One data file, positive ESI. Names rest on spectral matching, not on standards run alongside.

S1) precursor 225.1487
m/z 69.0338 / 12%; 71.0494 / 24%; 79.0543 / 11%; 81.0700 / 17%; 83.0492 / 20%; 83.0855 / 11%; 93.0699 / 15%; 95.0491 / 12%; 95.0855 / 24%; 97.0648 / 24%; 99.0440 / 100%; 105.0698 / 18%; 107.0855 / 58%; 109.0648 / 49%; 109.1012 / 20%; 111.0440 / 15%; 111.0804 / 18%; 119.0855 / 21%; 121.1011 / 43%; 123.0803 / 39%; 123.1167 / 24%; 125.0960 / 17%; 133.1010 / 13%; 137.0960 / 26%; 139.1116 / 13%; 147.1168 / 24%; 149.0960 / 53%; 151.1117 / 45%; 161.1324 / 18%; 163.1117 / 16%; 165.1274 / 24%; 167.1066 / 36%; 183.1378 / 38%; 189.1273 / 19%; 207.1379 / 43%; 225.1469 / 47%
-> Likely formula C13H20O3 ([M+H]+, ion C13H21O3+). Estimated probability 0.80. Eluted at 193 s.
Fragment ions: 225.1469 C13H21O3+ precursor; 207.1379 C13H19O2+; 189.1273 C13H17O+; 183.1378 C11H19O2+; 167.1066 C10H15O2+; 165.1274 C11H17O+; 163.1117 C11H15O+; 161.1324 C12H17+; 151.1117 C10H15O+; 149.0960 C10H13O+; 139.1116 C9H15O+; 137.0960 C9H13O+; 125.0960 C8H13O+; 123.1167 C9H15+; 123.0803 C8H11O+; 119.0855 C9H11+; 111.0804 C7H11O+; 111.0440 C6H7O2+; 109.1012 C8H13+; 109.0648 C7H9O+; 107.0855 C8H11+; 105.0698 C8H9+; 99.0440 C5H7O2+; 97.0648 C6H9O+; 95.0855 C7H11+; 95.0491 C6H7O+; 93.0699 C7H9+; 83.0855 C6H11+; 83.0492 C5H7O+; 81.0700 C6H9+; 79.0543 C6H7+; 71.0494 C4H7O+; 69.0338 C4H5O+

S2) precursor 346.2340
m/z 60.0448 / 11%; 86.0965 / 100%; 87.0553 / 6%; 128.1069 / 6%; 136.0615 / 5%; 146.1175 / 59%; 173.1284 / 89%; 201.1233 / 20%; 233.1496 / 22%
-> Likely formula C16H31N3O5 ([M+H]+, ion C16H32N3O5+). Estimated probability 0.98. Eluted at 193 s.
Fragment ions: 233.1496 C10H21N2O4+; 201.1233 C9H17N2O3+; 173.1284 C8H17N2O2+; 146.1175 C7H16NO2+; 128.1069 C7H14NO+; 87.0553 C3H7N2O+; 86.0965 C5H12N+; 60.0448 C2H6NO+

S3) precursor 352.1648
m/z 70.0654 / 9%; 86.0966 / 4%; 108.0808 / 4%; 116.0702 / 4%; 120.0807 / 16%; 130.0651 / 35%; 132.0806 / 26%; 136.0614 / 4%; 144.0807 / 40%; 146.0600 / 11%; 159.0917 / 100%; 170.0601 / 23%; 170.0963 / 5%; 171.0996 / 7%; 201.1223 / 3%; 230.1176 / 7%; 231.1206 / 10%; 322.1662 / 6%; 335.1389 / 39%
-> Putatively Trp-Phe (C20H21N3O3, [M+H]+): O=C(NC(Cc1ccccc1)C(=O)O)C(N)Cc1c[nH]c2ccccc12. Eluted at 194 s.
Fragment ions: 335.1389 C20H19N2O3+; 170.0601 C11H8NO+; 159.0917 C10H11N2+ tryptophan immonium; 146.0600 C9H8NO+; 144.0807 C10H10N+; 132.0806 C9H10N+ (*Cc1c[nH]c2ccccc12); 130.0651 C9H8N+ indolylmethyl (quinolinium); 120.0807 C8H10N+ phenylalanine immonium

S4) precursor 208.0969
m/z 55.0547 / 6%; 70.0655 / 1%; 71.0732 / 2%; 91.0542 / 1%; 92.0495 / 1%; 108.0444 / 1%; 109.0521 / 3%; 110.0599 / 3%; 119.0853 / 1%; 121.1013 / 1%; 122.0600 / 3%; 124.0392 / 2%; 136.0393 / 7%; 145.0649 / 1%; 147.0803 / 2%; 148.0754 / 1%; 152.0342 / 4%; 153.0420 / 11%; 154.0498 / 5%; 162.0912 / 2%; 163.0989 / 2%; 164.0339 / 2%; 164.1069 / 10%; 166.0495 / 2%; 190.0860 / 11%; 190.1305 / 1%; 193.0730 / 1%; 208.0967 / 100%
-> Likely formula C11H13NO3 ([M+H]+, ion C11H14NO3+). Estimated probability 0.83. Eluted at 195 s.
Fragment ions: 208.0967 C11H14NO3+ precursor; 190.0860 C11H12NO2+; 166.0495 C8H8NO3+; 164.1069 C10H14NO+; 164.0339 C8H6NO3+; 163.0989 C10H13NO+•; 162.0912 C10H12NO+; 154.0498 C7H8NO3+; 153.0420 C7H7NO3+•; 152.0342 C7H6NO3+; 148.0754 C9H10NO+; 147.0803 C10H11O+; 145.0649 C10H9O+; 136.0393 C7H6NO2+; 124.0392 C6H6NO2+; 122.0600 C7H8NO+; 119.0853 C9H11+; 110.0599 C6H8NO+; 109.0521 C6H7NO+•; 108.0444 C6H6NO+; 92.0495 C6H6N+; 91.0542 C7H7+; 70.0655 C4H8N+; 55.0547 C4H7+

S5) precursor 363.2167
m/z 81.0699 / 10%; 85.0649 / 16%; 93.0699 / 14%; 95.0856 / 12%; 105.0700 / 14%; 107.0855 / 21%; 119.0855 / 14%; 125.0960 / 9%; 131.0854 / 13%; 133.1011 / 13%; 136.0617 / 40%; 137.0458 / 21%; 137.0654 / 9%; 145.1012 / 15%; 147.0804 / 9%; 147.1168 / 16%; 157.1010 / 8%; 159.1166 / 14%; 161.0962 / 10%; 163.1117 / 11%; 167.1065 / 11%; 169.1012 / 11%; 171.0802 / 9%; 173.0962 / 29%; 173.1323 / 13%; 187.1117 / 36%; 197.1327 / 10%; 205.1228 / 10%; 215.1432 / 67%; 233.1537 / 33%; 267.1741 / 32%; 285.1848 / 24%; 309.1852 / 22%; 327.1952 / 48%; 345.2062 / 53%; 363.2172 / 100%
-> The ion is C21H31O5+. Estimated probability 1.00. Eluted at 196 s.
Fragment ions: 363.2172 C21H31O5+ precursor; 345.2062 C21H29O4+; 327.1952 C21H27O3+; 309.1852 C21H25O2+; 285.1848 C19H25O2+; 267.1741 C19H23O+; 233.1537 C15H21O2+; 215.1432 C15H19O+; 205.1228 C13H17O2+; 197.1327 C15H17+; 187.1117 C13H15O+; 173.1323 C13H17+; 173.0962 C12H13O+; 171.0802 C12H11O+; 169.1012 C13H13+; 167.1065 C10H15O2+; 163.1117 C11H15O+; 161.0962 C11H13O+; 159.1166 C12H15+; 157.1010 C12H13+; 147.0804 C10H11O+; 145.1012 C11H13+; 131.0854 C10H11+; 125.0960 C8H13O+; 119.0855 C9H11+; 107.0855 C8H11+; 105.0700 C8H9+; 95.0856 C7H11+; 93.0699 C7H9+; 85.0649 C5H9O+; 81.0699 C6H9+

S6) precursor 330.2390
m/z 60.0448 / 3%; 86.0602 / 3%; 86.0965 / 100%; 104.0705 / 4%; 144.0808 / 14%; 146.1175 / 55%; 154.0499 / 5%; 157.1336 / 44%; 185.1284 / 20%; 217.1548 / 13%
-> Likely formula C16H31N3O4 ([M+H]+, ion C16H32N3O4+). Class: Polypeptides. Estimated probability 0.96. Eluted at 197 s.
Fragment ions: 217.1548 C10H21N2O3+; 185.1284 C9H17N2O2+; 157.1336 C8H17N2O+; 154.0499 C7H8NO3+; 146.1175 C7H16NO2+; 144.0808 C10H10N+; 104.0705 C4H10NO2+; 86.0965 C5H12N+

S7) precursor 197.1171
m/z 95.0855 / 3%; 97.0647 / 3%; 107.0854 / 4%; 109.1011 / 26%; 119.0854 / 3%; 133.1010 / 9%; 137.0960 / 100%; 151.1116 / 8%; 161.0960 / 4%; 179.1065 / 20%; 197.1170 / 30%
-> The ion is C11H17O3+. Estimated probability 1.00. Eluted at 198 s.
Fragment ions: 197.1170 C11H17O3+ precursor; 179.1065 C11H15O2+; 161.0960 C11H13O+; 151.1116 C10H15O+; 137.0960 C9H13O+; 109.1011 C8H13+; 107.0854 C8H11+

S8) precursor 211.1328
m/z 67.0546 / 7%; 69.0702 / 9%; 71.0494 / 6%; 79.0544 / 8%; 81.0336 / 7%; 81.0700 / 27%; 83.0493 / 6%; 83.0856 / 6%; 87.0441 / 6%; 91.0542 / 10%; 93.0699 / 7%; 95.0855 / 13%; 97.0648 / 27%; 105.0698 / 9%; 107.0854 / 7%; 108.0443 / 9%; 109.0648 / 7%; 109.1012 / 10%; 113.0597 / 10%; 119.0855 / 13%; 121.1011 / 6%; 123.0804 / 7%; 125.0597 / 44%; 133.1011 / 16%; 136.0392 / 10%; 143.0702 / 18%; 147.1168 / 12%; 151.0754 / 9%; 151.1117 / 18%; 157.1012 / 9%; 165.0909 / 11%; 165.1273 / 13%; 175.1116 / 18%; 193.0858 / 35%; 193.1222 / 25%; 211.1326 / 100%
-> The ion is C12H19O3+. Estimated probability 1.00. Eluted at 200 s.
Fragment ions: 211.1326 C12H19O3+ precursor; 193.1222 C12H17O2+; 175.1116 C12H15O+; 165.1273 C11H17O+; 165.0909 C10H13O2+; 157.1012 C12H13+; 151.1117 C10H15O+; 151.0754 C9H11O2+; 143.0702 C7H11O3+; 125.0597 C7H9O2+; 123.0804 C8H11O+; 119.0855 C9H11+; 113.0597 C6H9O2+; 109.1012 C8H13+; 109.0648 C7H9O+; 107.0854 C8H11+; 105.0698 C8H9+; 97.0648 C6H9O+; 95.0855 C7H11+; 93.0699 C7H9+; 91.0542 C7H7+; 87.0441 C4H7O2+; 83.0856 C6H11+; 83.0493 C5H7O+; 81.0700 C6H9+; 81.0336 C5H5O+; 79.0544 C6H7+; 71.0494 C4H7O+; 69.0702 C5H9+; 67.0546 C5H7+

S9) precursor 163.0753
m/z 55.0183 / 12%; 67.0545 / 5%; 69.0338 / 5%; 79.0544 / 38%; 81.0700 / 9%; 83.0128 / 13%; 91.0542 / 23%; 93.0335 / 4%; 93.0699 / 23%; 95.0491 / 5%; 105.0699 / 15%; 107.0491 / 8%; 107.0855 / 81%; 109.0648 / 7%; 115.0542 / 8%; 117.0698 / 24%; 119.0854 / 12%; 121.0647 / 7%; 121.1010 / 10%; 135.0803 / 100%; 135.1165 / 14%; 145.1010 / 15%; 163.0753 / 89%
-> The ion is C10H11O2+. Estimated probability 1.00. Eluted at 201 s.
Fragment ions: 163.0753 C10H11O2+ precursor; 135.0803 C9H11O+; 121.0647 C8H9O+; 119.0854 C9H11+; 117.0698 C9H9+; 115.0542 C9H7+; 109.0648 C7H9O+; 107.0855 C8H11+; 107.0491 C7H7O+; 105.0699 C8H9+; 95.0491 C6H7O+; 93.0699 C7H9+; 93.0335 C6H5O+; 91.0542 C7H7+; 83.0128 C4H3O2+; 81.0700 C6H9+; 79.0544 C6H7+; 69.0338 C4H5O+; 67.0545 C5H7+; 55.0183 C3H3O+

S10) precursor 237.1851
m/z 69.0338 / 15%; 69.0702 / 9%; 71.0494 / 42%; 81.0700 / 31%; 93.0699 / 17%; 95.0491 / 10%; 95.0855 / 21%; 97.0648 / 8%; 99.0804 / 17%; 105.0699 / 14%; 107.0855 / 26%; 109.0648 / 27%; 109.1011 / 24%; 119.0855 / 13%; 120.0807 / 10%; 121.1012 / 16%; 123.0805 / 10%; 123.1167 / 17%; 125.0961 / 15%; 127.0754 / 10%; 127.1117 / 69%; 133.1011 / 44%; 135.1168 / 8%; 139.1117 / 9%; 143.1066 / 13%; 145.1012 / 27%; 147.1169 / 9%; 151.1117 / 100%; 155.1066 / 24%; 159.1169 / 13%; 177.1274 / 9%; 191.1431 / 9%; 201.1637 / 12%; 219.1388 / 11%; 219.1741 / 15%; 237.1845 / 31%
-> The ion is C15H25O2+. Estimated probability 1.00. Eluted at 205 s.
Fragment ions: 237.1845 C15H25O2+ precursor; 219.1741 C15H23O+; 201.1637 C15H21+; 191.1431 C13H19O+; 177.1274 C12H17O+; 159.1169 C12H15+; 155.1066 C9H15O2+; 151.1117 C10H15O+; 143.1066 C8H15O2+; 139.1117 C9H15O+; 127.1117 C8H15O+; 127.0754 C7H11O2+; 125.0961 C8H13O+; 123.1167 C9H15+; 123.0805 C8H11O+; 119.0855 C9H11+; 109.1011 C8H13+; 109.0648 C7H9O+; 107.0855 C8H11+; 105.0699 C8H9+; 99.0804 C6H11O+; 97.0648 C6H9O+; 95.0855 C7H11+; 95.0491 C6H7O+; 93.0699 C7H9+; 81.0700 C6H9+; 71.0494 C4H7O+; 69.0702 C5H9+; 69.0338 C4H5O+

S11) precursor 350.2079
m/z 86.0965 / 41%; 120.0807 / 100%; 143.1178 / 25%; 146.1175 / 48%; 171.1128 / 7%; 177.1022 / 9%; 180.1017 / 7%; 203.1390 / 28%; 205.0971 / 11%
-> Likely formula C18H27N3O4 ([M+H]+, ion C18H28N3O4+). Estimated probability 0.97. Eluted at 205 s.
Fragment ions: 205.0971 C11H13N2O2+; 203.1390 C9H19N2O3+; 180.1017 C10H14NO2+; 177.1022 C10H13N2O+; 171.1128 C8H15N2O2+; 146.1175 C7H16NO2+; 143.1178 C7H15N2O+; 120.0807 C8H10N+; 86.0965 C5H12N+

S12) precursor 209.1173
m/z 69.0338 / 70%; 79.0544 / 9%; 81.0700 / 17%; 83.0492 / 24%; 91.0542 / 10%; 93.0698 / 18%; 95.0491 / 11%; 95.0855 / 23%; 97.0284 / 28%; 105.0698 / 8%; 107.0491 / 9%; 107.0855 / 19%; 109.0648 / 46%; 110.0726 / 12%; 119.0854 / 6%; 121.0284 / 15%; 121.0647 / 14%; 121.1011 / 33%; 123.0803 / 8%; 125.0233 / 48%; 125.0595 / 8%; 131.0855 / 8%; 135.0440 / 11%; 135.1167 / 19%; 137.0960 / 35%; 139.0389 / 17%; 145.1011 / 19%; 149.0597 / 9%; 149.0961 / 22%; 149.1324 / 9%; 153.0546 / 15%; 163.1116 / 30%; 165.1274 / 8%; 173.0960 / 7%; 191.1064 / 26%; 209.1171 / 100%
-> The ion is C12H17O3+. Estimated probability 0.99. Eluted at 206 s.
Fragment ions: 209.1171 C12H17O3+ precursor; 191.1064 C12H15O2+; 173.0960 C12H13O+; 165.1274 C11H17O+; 163.1116 C11H15O+; 153.0546 C8H9O3+; 149.0961 C10H13O+; 149.0597 C9H9O2+; 145.1011 C11H13+; 139.0389 C7H7O3+; 137.0960 C9H13O+; 135.0440 C8H7O2+; 131.0855 C10H11+; 125.0595 C7H9O2+; 125.0233 C6H5O3+; 123.0803 C8H11O+; 121.0647 C8H9O+; 121.0284 C7H5O2+; 119.0854 C9H11+; 109.0648 C7H9O+; 107.0855 C8H11+; 107.0491 C7H7O+; 105.0698 C8H9+; 97.0284 C5H5O2+; 95.0855 C7H11+; 95.0491 C6H7O+; 93.0698 C7H9+; 91.0542 C7H7+; 83.0492 C5H7O+; 81.0700 C6H9+; 79.0544 C6H7+; 69.0338 C4H5O+

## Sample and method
Source given for the study: environmental samples
Mass spectrometer: Q Exactive
Sample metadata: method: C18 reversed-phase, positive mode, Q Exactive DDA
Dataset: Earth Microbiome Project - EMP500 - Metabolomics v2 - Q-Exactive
